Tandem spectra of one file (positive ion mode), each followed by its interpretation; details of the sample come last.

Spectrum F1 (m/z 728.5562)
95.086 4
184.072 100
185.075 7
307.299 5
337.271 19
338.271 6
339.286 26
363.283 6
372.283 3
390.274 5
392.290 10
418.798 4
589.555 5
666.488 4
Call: Composition C41H79NO7P+; not identified further. Retention time: 8.4 min.

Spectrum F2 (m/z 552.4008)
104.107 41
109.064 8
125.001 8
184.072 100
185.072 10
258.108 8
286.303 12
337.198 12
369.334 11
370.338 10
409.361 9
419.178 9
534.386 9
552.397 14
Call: Level 3: LPC 20:0 | C28H58NO7P | [M+H]+. Retention time: 8.0 min.

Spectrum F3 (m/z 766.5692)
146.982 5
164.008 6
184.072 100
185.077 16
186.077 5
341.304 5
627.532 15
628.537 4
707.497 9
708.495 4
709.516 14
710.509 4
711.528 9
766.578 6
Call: Composition C44H81NO7P+; not identified further. Retention time: 9.1 min.

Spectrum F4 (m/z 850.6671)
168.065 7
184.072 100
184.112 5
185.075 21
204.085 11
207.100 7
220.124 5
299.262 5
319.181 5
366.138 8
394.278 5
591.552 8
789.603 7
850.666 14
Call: [M+H]+ of PC O-42:5, C50H92NO7P (rule-based lipid annotation). Retention time: 7.6 min.

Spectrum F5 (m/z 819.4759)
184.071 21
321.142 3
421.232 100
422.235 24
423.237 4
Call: Composition C36H78NaO14P2+; not identified further. Likely class: Organic phosphoric acids and derivatives. Retention time: 6.8 min.

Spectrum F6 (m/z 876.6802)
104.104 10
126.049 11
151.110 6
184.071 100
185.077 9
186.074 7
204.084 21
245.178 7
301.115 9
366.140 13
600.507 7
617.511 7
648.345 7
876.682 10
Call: Lipid: PC O-44:6 (C52H94NO7P, [M+H]+). Retention time: 7.9 min.

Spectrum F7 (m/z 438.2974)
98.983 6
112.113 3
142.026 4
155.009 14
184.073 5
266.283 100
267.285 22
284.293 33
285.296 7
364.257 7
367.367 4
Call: Likely formula C21H44NO6P ([M+H]+, ion C21H45NO6P+). Likely class: Glycerophospholipids. Retention time: 6.7 min.

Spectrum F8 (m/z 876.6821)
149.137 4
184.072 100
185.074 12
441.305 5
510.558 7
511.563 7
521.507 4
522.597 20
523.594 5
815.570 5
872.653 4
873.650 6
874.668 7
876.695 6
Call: Lipid: PC O-44:6 (C52H94NO7P, [M+H]+). Sum composition; the individual chains are not resolved. Retention time: 9.7 min.

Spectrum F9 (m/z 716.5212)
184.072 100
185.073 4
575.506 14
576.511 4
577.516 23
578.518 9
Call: Composition C39H75NO8P+; not identified further. Retention time: 9.3 min.

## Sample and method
Source: Homo sapiens
Mass spectrometer: maXis
Study design: Sputum from cystic fibrosis patients was cultured at different pH values (5 to 8.5) to see how pH changes the sputum metabolome. Each patient sample is compared across the pH series, with uncultured sputum and a control series (Con) also included.
Sample: dose: pH 8; clinical group: cystic fibrosis; material: cystic fibrosis sputum; treatment: culture in medium at set pH
Dataset: WinCF pH Experiment Dec 2015
